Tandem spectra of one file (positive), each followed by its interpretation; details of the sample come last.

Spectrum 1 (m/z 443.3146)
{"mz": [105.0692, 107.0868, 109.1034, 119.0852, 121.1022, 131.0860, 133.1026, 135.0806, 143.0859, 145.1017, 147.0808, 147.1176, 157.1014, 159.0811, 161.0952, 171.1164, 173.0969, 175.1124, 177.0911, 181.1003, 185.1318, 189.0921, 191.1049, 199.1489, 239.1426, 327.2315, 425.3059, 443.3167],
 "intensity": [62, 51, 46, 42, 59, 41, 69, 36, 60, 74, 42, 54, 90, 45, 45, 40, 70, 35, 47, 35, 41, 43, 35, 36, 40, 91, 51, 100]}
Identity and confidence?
Ion formula C28H43O4+; adduct and structure open. Retention 460 s.
Peak formulas, by exact mass: m/z 443.3167 C28H43O4+ precursor | m/z 425.3059 C28H41O3+ (H2O lost) | m/z 327.2315 C22H31O2+ | m/z 239.1426 C17H19O+ | m/z 199.1489 C15H19+ | m/z 189.0921 C12H13O2+ | m/z 177.0911 C11H13O2+ | m/z 175.1124 C12H15O+ | m/z 173.0969 C12H13O+ | m/z 171.1164 C13H15+ | m/z 159.0811 C11H11O+ | m/z 157.1014 C12H13+ | m/z 147.1176 C11H15+ | m/z 147.0808 C10H11O+ | m/z 145.1017 C11H13+ | m/z 143.0859 C11H11+ | m/z 135.0806 C9H11O+ | m/z 133.1026 C10H13+ | m/z 131.0860 C10H11+ | m/z 121.1022 C9H13+ | m/z 119.0852 C9H11+ | m/z 107.0868 C8H11+ | m/z 105.0692 C8H9+

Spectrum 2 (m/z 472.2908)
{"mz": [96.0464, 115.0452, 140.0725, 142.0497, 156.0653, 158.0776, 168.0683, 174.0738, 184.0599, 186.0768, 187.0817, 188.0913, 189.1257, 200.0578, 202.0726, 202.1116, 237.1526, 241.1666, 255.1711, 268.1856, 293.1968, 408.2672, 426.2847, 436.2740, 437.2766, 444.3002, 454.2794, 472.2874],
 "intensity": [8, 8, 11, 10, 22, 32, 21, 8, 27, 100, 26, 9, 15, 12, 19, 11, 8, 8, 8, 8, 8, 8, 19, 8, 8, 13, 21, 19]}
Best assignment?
Ion formula C24H42NO8+; adduct and structure open. Class: Carboxylic acids and derivatives. Retention 291 s.
Peak formulas, by exact mass: m/z 472.2874 C24H42NO8+ precursor | m/z 454.2794 C24H40NO7+ (H2O lost) | m/z 444.3002 C23H42NO7+ (CO lost) | m/z 436.2740 C24H38NO6+ (2 H2O lost) | m/z 426.2847 C23H40NO6+ (CH2O2 lost) | m/z 293.1968 C14H29O6+ | m/z 202.0726 C8H12NO5+ | m/z 188.0913 C8H14NO4+ | m/z 186.0768 C8H12NO4+ | m/z 184.0599 C8H10NO4+ | m/z 156.0653 C7H10NO3+ | m/z 142.0497 C6H8NO3+

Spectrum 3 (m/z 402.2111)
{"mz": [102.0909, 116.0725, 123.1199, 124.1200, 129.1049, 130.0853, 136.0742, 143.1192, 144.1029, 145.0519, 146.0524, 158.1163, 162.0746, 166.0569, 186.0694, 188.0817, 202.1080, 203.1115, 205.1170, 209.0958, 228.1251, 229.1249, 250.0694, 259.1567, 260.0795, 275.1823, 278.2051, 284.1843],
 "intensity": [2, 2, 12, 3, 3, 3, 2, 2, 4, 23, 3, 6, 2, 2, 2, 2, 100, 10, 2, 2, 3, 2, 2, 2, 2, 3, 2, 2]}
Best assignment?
C19H32NO8+; most likely C19H31NO8 as [M+H]+. No structure assigned. Retention 138 s.
Peak formulas, by exact mass: m/z 202.1080 C9H16NO4+ | m/z 145.0519 C9H7NO+•
Candidates for C19H31NO8 [M+H]+, with the chance of each: CC1(C)CC(OC(=O)CCC(=O)O)CC(C)(C)N1CCOC(=O)CCC(=O)O (in silico), p=0.22 | something else, p=0.78

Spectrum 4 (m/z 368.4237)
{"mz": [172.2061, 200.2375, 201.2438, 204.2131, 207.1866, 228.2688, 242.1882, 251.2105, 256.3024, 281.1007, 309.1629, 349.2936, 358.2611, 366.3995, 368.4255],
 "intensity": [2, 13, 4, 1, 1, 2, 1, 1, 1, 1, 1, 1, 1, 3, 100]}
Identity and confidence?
Ion formula C25H54N+; adduct and structure open. Retention 470 s.
Peak formulas, by exact mass: m/z 368.4255 C25H54N+ precursor | m/z 256.3024 C17H38N+ | m/z 228.2688 C15H34N+ | m/z 200.2375 C13H30N+ | m/z 172.2061 C11H26N+
Candidates, with the chance of each: methyltrioctylammonium, CCCCCCCC[N+](C)(CCCCCCCC)CCCCCCCC as [M]+, p=0.21 | N-dodecyl-N-methyldodecan-1-amine, CCCCCCCCCCCCN(C)CCCCCCCCCCCC as [M+H]+, p=0.09 | something else, p=0.70

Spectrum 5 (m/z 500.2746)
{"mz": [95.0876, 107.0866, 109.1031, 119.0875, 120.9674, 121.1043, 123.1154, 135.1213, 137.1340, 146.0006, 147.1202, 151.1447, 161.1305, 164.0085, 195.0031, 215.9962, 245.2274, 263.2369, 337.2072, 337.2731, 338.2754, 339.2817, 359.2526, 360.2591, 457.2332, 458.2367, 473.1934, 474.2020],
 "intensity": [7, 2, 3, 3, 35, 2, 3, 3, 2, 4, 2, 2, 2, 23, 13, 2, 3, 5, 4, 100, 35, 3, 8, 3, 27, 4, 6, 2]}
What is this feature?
[M+Na]+ of LPE 18:2, C23H44NO7P. Retention 342 s.
Peak formulas, by exact mass: m/z 457.2332 C21H39NaO7P+ (C2H5N lost) | m/z 195.0031 C3H9NaO6P+ | m/z 164.0085 C2H8NNaO4P+

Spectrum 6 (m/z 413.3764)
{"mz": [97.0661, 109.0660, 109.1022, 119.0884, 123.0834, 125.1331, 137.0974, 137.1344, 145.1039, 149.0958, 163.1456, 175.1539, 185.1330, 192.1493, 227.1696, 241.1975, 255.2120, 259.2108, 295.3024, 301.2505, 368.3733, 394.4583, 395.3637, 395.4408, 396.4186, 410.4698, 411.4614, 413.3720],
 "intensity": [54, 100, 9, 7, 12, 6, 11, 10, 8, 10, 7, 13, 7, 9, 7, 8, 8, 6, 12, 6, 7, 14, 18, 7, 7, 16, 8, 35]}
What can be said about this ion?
Ion formula C29H49O+; adduct and structure open. Retention 589 s.
Peak formulas, by exact mass: m/z 295.3024 C20H39O+ | m/z 255.2120 C19H27+ | m/z 241.1975 C18H25+ | m/z 185.1330 C14H17+ | m/z 149.0958 C10H13O+ | m/z 137.0974 C9H13O+ | m/z 125.1331 C9H17+ | m/z 109.1022 C8H13+ | m/z 109.0660 C7H9O+ | m/z 97.0661 C6H9O+
Candidates for C29H48O [M+H]+, with the chance of each: CCC1CC2=CC(=O)CCC2(C)C2CCC3(C)C(C(C)CCCC(C)C)CCC3C12, p=0.10 | CC(C)CCCC(C)C1CCC2C3C(CCC12C)C1(C)CCC(=O)C=C1CC3(C)C, p=0.08 | something else, p=0.82

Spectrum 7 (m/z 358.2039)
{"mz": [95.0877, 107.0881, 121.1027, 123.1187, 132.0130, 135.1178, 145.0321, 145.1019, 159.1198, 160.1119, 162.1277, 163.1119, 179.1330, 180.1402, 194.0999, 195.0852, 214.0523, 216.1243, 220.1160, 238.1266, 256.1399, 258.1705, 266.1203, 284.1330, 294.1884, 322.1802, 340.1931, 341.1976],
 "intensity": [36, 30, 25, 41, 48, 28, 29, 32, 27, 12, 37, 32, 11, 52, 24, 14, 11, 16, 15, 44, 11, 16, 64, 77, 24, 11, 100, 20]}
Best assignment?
C18H32NO4S+; most likely C18H31NO4S as [M+H]+. No structure assigned. Retention 212 s.
Peak formulas, by exact mass: m/z 340.1931 C18H30NO3S+ (H2O lost) | m/z 294.1884 C17H28NOS+ (CH2O2 + H2O lost) | m/z 284.1330 C14H22NO3S+ (C4H10O lost) | m/z 258.1705 C13H24NO4+ | m/z 238.1266 C13H20NOS+ | m/z 216.1243 C10H18NO4+ | m/z 195.0852 C11H15OS+ | m/z 194.0999 C11H16NS+ | m/z 163.1119 C11H15O+ | m/z 162.1277 C11H16N+ | m/z 160.1119 C11H14N+ | m/z 159.1198 C9H19S+ | m/z 145.1019 C11H13+ | m/z 145.0321 C6H9O2S+ | m/z 135.1178 C10H15+

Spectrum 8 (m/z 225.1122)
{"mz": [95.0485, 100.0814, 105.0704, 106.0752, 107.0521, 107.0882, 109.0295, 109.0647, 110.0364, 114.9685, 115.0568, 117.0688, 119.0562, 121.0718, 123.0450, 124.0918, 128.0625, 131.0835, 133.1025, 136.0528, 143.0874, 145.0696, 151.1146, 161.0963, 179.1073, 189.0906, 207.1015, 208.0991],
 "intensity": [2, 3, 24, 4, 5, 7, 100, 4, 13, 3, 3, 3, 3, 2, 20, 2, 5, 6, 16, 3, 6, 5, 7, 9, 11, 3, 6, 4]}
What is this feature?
C12H17O4+; most likely C12H16O4 as [M+H]+. No structure assigned. Retention 244 s.
Peak formulas, by exact mass: m/z 207.1015 C12H15O3+ (H2O lost) | m/z 179.1073 C11H15O2+ (CH2O2 lost) | m/z 161.0963 C11H13O+ (CH2O2 + H2O lost) | m/z 133.1025 C10H13+ (C2H4O4 lost) | m/z 123.0450 C7H7O2+ | m/z 110.0364 C6H6O2+• | m/z 109.0295 C6H5O2+ | m/z 105.0704 C8H9+

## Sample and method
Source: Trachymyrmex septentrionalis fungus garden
MS platform: maXis
Study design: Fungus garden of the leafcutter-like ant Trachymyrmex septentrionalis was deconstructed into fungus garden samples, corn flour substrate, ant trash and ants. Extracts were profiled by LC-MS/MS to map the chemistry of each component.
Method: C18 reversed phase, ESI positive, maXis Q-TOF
Material: fungus garden
Extract: dichloromethane:methanol 2:1
Dataset: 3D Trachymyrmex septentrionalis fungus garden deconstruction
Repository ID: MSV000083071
